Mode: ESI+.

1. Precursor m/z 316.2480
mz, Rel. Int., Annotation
81.0700, 1, 
85.0284, 100, C4H5O2+
95.0854, 1, 
144.1017, 3, 
155.1429, 5, C10H19O+
257.1746, 11, C14H25O4+ (C3H9N lost)
316.2481, 50, C17H34NO4+ precursor
Call: Fragments are those of a acylcarnitine. Mass fits CAR 10:0, C17H33NO4, as [M+H]+. Retention 229 s.

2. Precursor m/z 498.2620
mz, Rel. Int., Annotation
79.0543, 16, C6H7+
91.0542, 23, C7H7+
93.0699, 20, C7H9+
95.0856, 20, C7H11+
97.0648, 26, C6H9O+
104.1070, 49, C5H14NO+
115.0753, 100, C6H11O2+
117.0907, 18, C6H13O2+
131.0854, 25, C10H11+
143.0854, 15, C11H11+
157.1012, 16, C12H13+
199.1477, 17, C15H19+
283.2051, 21, C20H27O+
357.2418, 32, C23H33O3+
Call: Tentative composition C25H41NO7P+. This ion alone may not settle the call. Retention 231 s.

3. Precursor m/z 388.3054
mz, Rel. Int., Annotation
85.0285, 100, C4H5O2+
93.0700, 1, 
95.0853, 2, 
97.1010, 2, 
109.1010, 3, 
121.1010, 3, 
123.1173, 1, 
135.1165, 2, 
144.1017, 3, 
149.1323, 2, 
191.1792, 5, C14H23+
209.1898, 6, C14H25O+
311.2209, 12, C18H31O4+ (C3H11NO lost)
388.3055, 78, C21H42NO5+ precursor
Call: acylcarnitine; CAR 14:0;O; C21H41NO5; [M+H]+. Retention 233 s.

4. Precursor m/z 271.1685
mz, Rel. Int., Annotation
95.0858, 2, 
105.0703, 2, 
107.0857, 1, 
109.0284, 4, C6H5O2+
131.0856, 1, 
145.1011, 6, C11H13+
159.1167, 2, 
161.0596, 26, C10H9O2+
169.1014, 1, 
173.0959, 17, C12H13O+ (C6H10O lost)
187.1115, 21, C13H15O+ (C5H8O lost)
215.1065, 65, C14H15O2+ (C4H8 lost)
229.1587, 5, C16H21O+ (C2H2O lost)
271.1685, 100, C18H23O2+ precursor
Call: Ion formula C18H23O2+; adduct and structure open. Retention 233 s.

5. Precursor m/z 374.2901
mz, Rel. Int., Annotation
83.0855, 2, 
85.0284, 100, C4H5O2+
97.1011, 5, C7H13+
111.1167, 1, 
144.1018, 5, C7H14NO2+
145.0494, 24, C6H9O4+
171.1740, 3, 
204.1228, 3, 
374.2898, 90, C20H40NO5+ precursor
Call: [M+H]+ of CAR 13:0;O, C20H39NO5 (rule-based lipid annotation). Retention 234 s.

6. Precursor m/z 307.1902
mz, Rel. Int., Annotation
95.0855, 11, C7H11+
97.0648, 21, C6H9O+
109.0648, 4, 
113.0960, 48, C7H13O+
137.0598, 2, 
137.0960, 3, 
151.0750, 1, 
155.1065, 100, C9H15O2+
205.1219, 1, 
247.1326, 2, 
307.1879, 2, C18H27O4+ precursor
Call: Likely formula C18H26O4 ([M+H]+, ion C18H27O4+). Class: Prenol lipids. Retention 234 s.
Ranked candidates for C18H26O4 [M+H]+: CC(=O)C=CC=C(C)C(=O)CC12OC1(C)CC(O)CC2(C)C, p=0.46; CC(=O)C=CC=C(C)C(=O)CC12OC1(C)CCCC2(C)CO (in silico), p=0.03; not listed, p=0.51

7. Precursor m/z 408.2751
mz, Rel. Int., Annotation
79.0543, 11, C6H7+
81.0700, 10, C6H9+
85.0285, 37, C4H5O2+
91.0542, 9, C7H7+
93.0698, 12, C7H9+
95.0854, 9, C7H11+
105.0699, 8, C8H9+
107.0854, 8, C8H11+
119.0854, 7, C9H11+
121.1010, 8, C9H13+
131.0854, 10, C10H11+
145.0495, 6, C6H9O4+
145.1010, 11, C11H13+
408.2742, 100, C23H38NO5+ precursor
Call: Lipid: CAR 16:4;O (C23H37NO5, [M+H]+). Retention 234 s.

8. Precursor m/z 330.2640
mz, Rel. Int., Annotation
81.0700, 2, 
85.0284, 100, C4H5O2+
95.0854, 6, C7H11+
99.0440, 1, 
144.1018, 3, 
151.1479, 2, 
169.1586, 2, 
271.1901, 12, C15H27O4+ (C3H9N lost)
330.2637, 60, C18H36NO4+ precursor
Call: Fragments are those of a acylcarnitine. Mass fits CAR 11:0, C18H35NO4, as [M+H]+. Retention 235 s.

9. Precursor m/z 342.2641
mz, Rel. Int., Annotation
81.0701, 2, 
83.0856, 5, C6H11+
85.0285, 100, C4H5O2+
87.0439, 2, 
97.1011, 5, C7H13+
121.1012, 2, 
144.1013, 2, 
157.0495, 9, C7H9O4+
163.1481, 3, 
181.1586, 9, C12H21O+
199.1692, 6, C12H23O2+
283.1902, 31, C16H27O4+ (C3H9N lost)
301.0749, 12, 
342.2638, 77, C19H36NO4+ precursor
Call: Lipid: CAR 12:1 (C19H35NO4, [M+H]+). Double-bond position and branching are not determined. Retention 236 s.

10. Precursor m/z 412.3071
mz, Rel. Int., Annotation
81.0699, 9, C6H9+
85.0284, 55, C4H5O2+
93.0699, 4, C7H9+
95.0854, 16, C7H11+
107.0858, 8, C8H11+
109.1015, 7, C8H13+
121.1015, 8, C9H13+
123.1173, 4, C9H15+
135.1170, 5, C10H15+
144.1022, 6, C7H14NO2+
155.1067, 5, C9H15O2+
191.1788, 10, C14H23+
215.1801, 5, C16H23+
412.3076, 100, C23H42NO5+ precursor
Call: [M+H]+ of CAR 16:2;O, C23H41NO5 (rule-based lipid annotation). The places of the oxygens and of any double bond are not determined. Retention 237 s.

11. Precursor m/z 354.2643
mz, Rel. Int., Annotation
81.0700, 5, C6H9+
85.0285, 100, C4H5O2+
95.0854, 14, C7H11+
97.0647, 3, 
109.1015, 5, C8H13+
113.0960, 5, C7H13O+
119.0856, 3, 
135.1170, 4, 
144.1016, 5, C7H14NO2+
155.1065, 13, C9H15O2+
175.1484, 7, C13H19+
193.1587, 4, 
295.1911, 3, 
354.2642, 58, C20H36NO4+ precursor
Call: Level 3: CAR 13:2 | C20H35NO4 | [M+H]+. Retention 237 s.

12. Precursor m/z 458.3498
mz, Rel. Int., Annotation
81.0701, 6, C6H9+
85.0285, 41, C4H5O2+
99.0437, 13, C5H7O2+
107.0854, 9, C8H11+
109.1011, 7, C8H13+
115.0868, 11, 
121.1010, 7, C9H13+
127.1115, 6, C8H15O+
144.1020, 7, C7H14NO2+
149.1326, 4, C11H17+
157.0497, 4, C7H9O4+
205.1949, 4, C15H25+
440.3376, 13, C25H46NO5+ (H2O lost)
458.3472, 100, C25H48NO6+ precursor
Call: Fragments are those of a acylcarnitine. Mass fits CAR 18:1;O2, C25H47NO6, as [M+H]+. Retention 239 s.

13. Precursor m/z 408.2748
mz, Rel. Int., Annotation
79.0543, 11, C6H7+
81.0698, 8, C6H9+
85.0285, 16, C4H5O2+
91.0541, 9, C7H7+
93.0698, 10, C7H9+
95.0854, 8, C7H11+
105.0698, 8, C8H9+
107.0858, 12, C8H11+
121.1008, 9, C9H13+
133.1009, 9, C10H13+
145.1007, 10, C11H13+
159.1165, 7, C12H15+
187.1482, 10, C14H19+
408.2728, 100, C23H38NO5+ precursor
Call: acylcarnitine; CAR 16:4;O; C23H37NO5; [M+H]+. Retention 240 s.

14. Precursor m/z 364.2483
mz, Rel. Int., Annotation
79.0542, 8, C6H7+
81.0699, 5, C6H9+
85.0285, 91, C4H5O2+
91.0543, 6, C7H7+
93.0698, 4, C7H9+
95.0854, 6, C7H11+
105.0698, 12, C8H9+
107.0854, 3, 
109.1010, 4, C8H13+
119.0855, 14, C9H11+
133.1012, 6, C10H13+
144.1019, 6, C7H14NO2+
161.1324, 28, C12H17+
364.2483, 100, C21H34NO4+ precursor
Call: Lipid: CAR 14:4 (C21H33NO4, [M+H]+). Retention 240 s.

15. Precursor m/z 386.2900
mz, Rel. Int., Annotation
81.0701, 13, C6H9+
83.0854, 4, C6H11+
85.0285, 34, C4H5O2+
95.0855, 47, C7H11+
109.1011, 10, C8H13+
144.1018, 4, C7H14NO2+
147.1167, 9, C11H15+
151.1486, 4, C11H19+
165.1636, 4, C12H21+
169.1584, 22, C11H21O+
178.0866, 7, C10H12NO2+
183.0937, 4, 
327.2167, 4, C18H31O5+ (C3H9N lost)
386.2902, 100, C21H40NO5+ precursor
Call: Fragments are those of a acylcarnitine. Mass fits CAR 14:1;O, C21H39NO5, as [M+H]+. Retention 241 s.

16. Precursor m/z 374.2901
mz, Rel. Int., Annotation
83.0856, 2, 
85.0284, 81, C4H5O2+
95.0853, 2, 
97.1013, 3, C7H13+
103.0389, 16, C4H7O3+
109.1006, 2, 
121.1015, 1, 
144.1018, 4, C7H14NO2+
147.0824, 1, 
162.1117, 8, C7H16NO3+
226.1587, 2, 
315.2170, 4, C17H31O5+ (C3H9N lost)
339.2156, 2, 
374.2902, 100, C20H40NO5+ precursor
Call: Level 3: CAR 13:0;O | C20H39NO5 | [M+H]+. Retention 242 s.

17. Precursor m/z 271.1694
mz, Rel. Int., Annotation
95.0852, 1, 
105.0695, 1, 
109.0285, 3, C6H5O2+
145.1010, 5, C11H13+
159.1169, 2, 
161.0596, 24, C10H9O2+
169.1015, 1, 
172.0883, 1, 
173.0960, 15, C12H13O+ (C6H10O lost)
187.1116, 16, C13H15O+ (C5H8O lost)
211.1485, 2, 
215.1065, 62, C14H15O2+ (C4H8 lost)
229.1584, 4, C16H21O+ (C2H2O lost)
271.1689, 100, C18H23O2+ precursor
Call: Ion formula C18H23O2+; adduct and structure open. Retention 245 s.

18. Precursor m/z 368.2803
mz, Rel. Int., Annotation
81.0700, 6, C6H9+
83.0856, 6, C6H11+
85.0285, 96, C4H5O2+
95.0855, 11, C7H11+
97.1011, 8, C7H13+
107.0855, 4, C8H11+
109.1010, 17, C8H13+
139.1116, 5, C9H15O+
151.1111, 6, C10H15O+
171.0651, 13, C8H11O4+
189.1642, 7, C14H21+
241.1428, 5, C13H21O4+
253.1429, 4, C14H21O4+
368.2797, 100, C21H38NO4+ precursor
Call: Lipid: CAR 14:2 (C21H37NO4, [M+H]+). Double-bond position and branching are not determined. Retention 246 s.

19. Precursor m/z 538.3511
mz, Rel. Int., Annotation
79.0544, 1, 
86.0965, 18, C5H12N+
104.1069, 70, C5H14NO+
124.9998, 7, C2H6O4P+
184.0732, 100, C5H15NO4P+
337.2766, 1, 
502.3307, 5, C26H49NO6P+ (2 H2O lost)
520.3391, 25, C26H51NO7P+ (H2O lost)
538.3508, 6, C26H53NO8P+ precursor
Call: Lipid LPC 18:1;O (C26H52NO8P, [M+H]+); chains and positions are not fixed. Retention 247 s.

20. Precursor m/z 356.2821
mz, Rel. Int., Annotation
81.0699, 1, 
83.0857, 2, 
85.0284, 100, C4H5O2+
95.0854, 2, 
97.1010, 3, 
111.1168, 2, 
135.1166, 1, 
144.1017, 2, 
151.0611, 1, 
177.1637, 4, 
195.1741, 5, C13H23O+
297.2060, 12, C17H29O4+ (C3H9N lost)
338.1811, 1, 
356.2780, 54, C20H38NO4+ precursor
Call: Ion formula C20H38NO4+; adduct and structure open. Class: Fatty Acyls. Retention 249 s.

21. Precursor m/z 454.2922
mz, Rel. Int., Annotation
86.0964, 15, C5H12N+
104.1068, 59, C5H14NO+
124.9998, 6, C2H6O4P+
184.0731, 100, C5H15NO4P+
258.1100, 1, 
271.2260, 4, 
436.2806, 6, C21H43NO6P+ (H2O lost)
454.2924, 16, C21H45NO7P+ precursor
Call: lysophosphatidylcholine; LPC 13:0; C21H44NO7P; [M+H]+. Retention 249 s.

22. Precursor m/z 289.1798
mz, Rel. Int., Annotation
90.9766, 27, 
107.0490, 37, C7H7O+
107.0854, 35, C8H11+
109.0647, 29, C7H9O+
121.1012, 27, C9H13+
123.0803, 21, C8H11O+
125.0960, 29, C8H13O+
149.0596, 100, C9H9O2+
149.0959, 26, C10H13O+
167.1065, 69, C10H15O2+
229.1579, 17, C16H21O+ (C2H4O2 lost)
233.1170, 17, C14H17O3+ (C4H8 lost)
247.1690, 43, C16H23O2+ (C2H2O lost)
289.1798, 63, C18H25O3+ precursor
Call: Ion formula C18H25O3+; adduct and structure open. Retention 250 s.

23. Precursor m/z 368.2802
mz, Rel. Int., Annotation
81.0699, 13, C6H9+
83.0855, 3, C6H11+
85.0284, 32, C4H5O2+
95.0854, 62, C7H11+
109.1011, 38, C8H13+
111.0806, 4, C7H11O+
123.1168, 7, C9H15+
139.0752, 3, 
144.1018, 4, C7H14NO2+
165.1637, 81, C12H21+
179.1067, 3, 
273.1848, 6, C18H25O2+ (C3H13NO2 lost)
309.2050, 4, C18H29O4+ (C3H9N lost)
368.2795, 100, C21H38NO4+ precursor
Call: Ion formula C21H38NO4+; adduct and structure open. Retention 251 s.

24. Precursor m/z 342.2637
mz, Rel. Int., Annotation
83.0856, 2, 
85.0285, 100, C4H5O2+
97.1012, 2, 
144.1019, 3, 
181.1585, 15, C12H21O+
199.1689, 9, C12H23O2+
283.1901, 22, C16H27O4+ (C3H9N lost)
342.2642, 52, C19H36NO4+ precursor
Call: acylcarnitine; CAR 12:1; C19H35NO4; [M+H]+. Retention 251 s.

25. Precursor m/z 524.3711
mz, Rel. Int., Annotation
86.0965, 10, C5H12N+
95.0856, 1, 
104.1069, 100, C5H14NO+
124.9997, 4, C2H6O4P+
184.0731, 16, C5H15NO4P+
465.2816, 2, 
506.3600, 30, C26H53NO6P+ (H2O lost)
524.3739, 5, C26H55NO7P+ precursor
Call: Ion formula C26H55NO7P+; adduct and structure open. Class: Glycerophospholipids. Retention 252 s.

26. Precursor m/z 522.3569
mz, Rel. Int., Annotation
86.0964, 11, C5H12N+
104.1069, 100, C5H14NO+
124.9997, 4, 
155.1064, 1, 
184.0732, 15, C5H15NO4P+
504.3465, 1, 
522.3550, 23, C26H53NO7P+ precursor
Call: Ion formula C26H53NO7P+; adduct and structure open. Retention 253 s.

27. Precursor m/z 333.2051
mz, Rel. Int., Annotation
81.0699, 9, C6H9+
95.0855, 12, C7H11+
97.0647, 22, C6H9O+
107.0854, 4, C8H11+
109.0646, 11, C7H9O+
113.0598, 6, C6H9O2+
113.0960, 42, C7H13O+
131.0857, 6, C10H11+
135.0799, 5, C9H11O+
137.0960, 3, 
145.1010, 5, C11H13+
155.1064, 100, C9H15O2+
191.1067, 5, C12H15O2+
333.2043, 10, C20H29O4+ precursor
Call: Ion formula C20H29O4+; adduct and structure open. Retention 253 s.

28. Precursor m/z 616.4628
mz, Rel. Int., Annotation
81.0699, 4, 
89.0597, 9, C4H9O2+
97.0648, 6, C6H9O+
101.0962, 6, C6H13O+
104.1068, 3, 
115.0753, 27, C6H11O2+
117.0909, 100, C6H13O2+
133.0854, 6, C6H13O3+
157.1220, 4, 
175.1329, 43, C9H19O3+
201.2478, 3, 
233.1748, 14, C12H25O4+
291.2151, 5, C15H31O5+
599.4396, 7, 
Call: PPG (10), CC(O)COC(C)COC(C)COC(C)COC(C)COC(C)COC(C)COC(C)COC(C)COC(C)CO or a close isomer (C30H62O11, [M+NH4]+). Retention 254 s.
Ranked candidates for C30H62O11 [M+NH4]+: PPG (10), CC(O)COC(C)COC(C)COC(C)COC(C)COC(C)COC(C)COC(C)COC(C)COC(C)CO, p=0.48; CC(O)COC(C)COC(C)COC(C)COC(C)COCC(C)OCC(C)OCC(C)OCC(C)OCC(C)O, p=0.10; not listed, p=0.42

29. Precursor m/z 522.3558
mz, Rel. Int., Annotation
86.0964, 10, C5H12N+
95.0855, 1, 
104.1069, 100, C5H14NO+
124.9999, 3, 
184.0731, 14, C5H15NO4P+
522.3553, 25, C26H53NO7P+ precursor
Call: Ion formula C26H53NO7P+; adduct and structure open. Class: Glycerophospholipids. Retention 259 s.

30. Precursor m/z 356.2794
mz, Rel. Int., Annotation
81.0698, 1, 
83.0856, 3, 
85.0284, 100, C4H5O2+
87.0441, 4, C4H7O2+
95.0855, 2, 
97.1010, 4, C7H13+
144.1015, 3, 
177.1634, 1, 
195.1741, 25, C13H23O+
213.1848, 21, C13H25O2+
297.2058, 39, C17H29O4+ (C3H9N lost)
356.2797, 67, C20H38NO4+ precursor
Call: CAR 13:1, C20H37NO4, [M+H]+; acylcarnitine by its class-specific fragments. Retention 261 s.

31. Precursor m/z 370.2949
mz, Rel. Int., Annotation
83.0856, 14, C6H11+
85.0285, 51, C4H5O2+
85.1012, 4, C6H13+
97.1011, 23, C7H13+
111.1167, 21, C8H15+
125.1324, 4, C9H17+
144.1017, 4, C7H14NO2+
145.0495, 3, C6H9O4+
167.1793, 16, C12H23+
171.0649, 2, 
191.1790, 2, C14H23+
209.1899, 4, C14H25O+
311.2213, 13, C18H31O4+ (C3H9N lost)
370.2950, 100, C21H40NO4+ precursor
Call: acylcarnitine; CAR 14:1; C21H39NO4; [M+H]+. Retention 263 s.

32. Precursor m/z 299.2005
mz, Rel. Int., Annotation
81.0700, 20, C6H9+
91.0542, 20, C7H7+
93.0698, 20, C7H9+
95.0855, 62, C7H11+
117.0698, 28, C9H9+
119.0855, 20, C9H11+
129.0697, 34, C10H9+
131.0854, 25, C10H11+
143.0854, 41, C11H11+
145.1011, 17, C11H13+
157.1011, 26, C12H13+
171.1167, 25, C13H15+
281.1893, 20, C20H25O+ (H2O lost)
299.2014, 100, C20H27O2+ precursor
Call: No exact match. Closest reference: FA 20:5;O ([M+H-H2O]+ 301.2162), shifted by -2.0157 (-H2). That gives C20H27O2+. The link is tentative. Retention 273 s.

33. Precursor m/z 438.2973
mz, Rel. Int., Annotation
79.0547, 2, C6H7+
83.0855, 3, C6H11+
84.0809, 5, C5H10N+
155.0106, 3, C3H8O5P+
177.9538, 2, 
266.2839, 100, C18H36N+
284.2945, 41, C18H38NO+
364.2608, 4, C18H39NO4P+ (C3H6O2 lost)
405.0859, 2, 
420.2849, 22, C21H43NO5P+ (H2O lost)
438.2966, 26, C21H45NO6P+ precursor
Call: C21H44NO6P, seen as [M+H]+: LPE O-16:1. Retention 295 s.

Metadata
Organism or sample type: Tunicata
Acquired on: Q Exactive
Preparation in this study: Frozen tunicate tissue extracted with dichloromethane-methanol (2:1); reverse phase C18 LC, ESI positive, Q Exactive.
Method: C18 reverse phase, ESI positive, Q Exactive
Material: tunicate tissue
Extract: dichloromethane-methanol (2:1)
Strain: Didemnum sp 006 RSA SPN Brightorangecrust
Title: IIN OSU South African Tunicate samples curated
Accession: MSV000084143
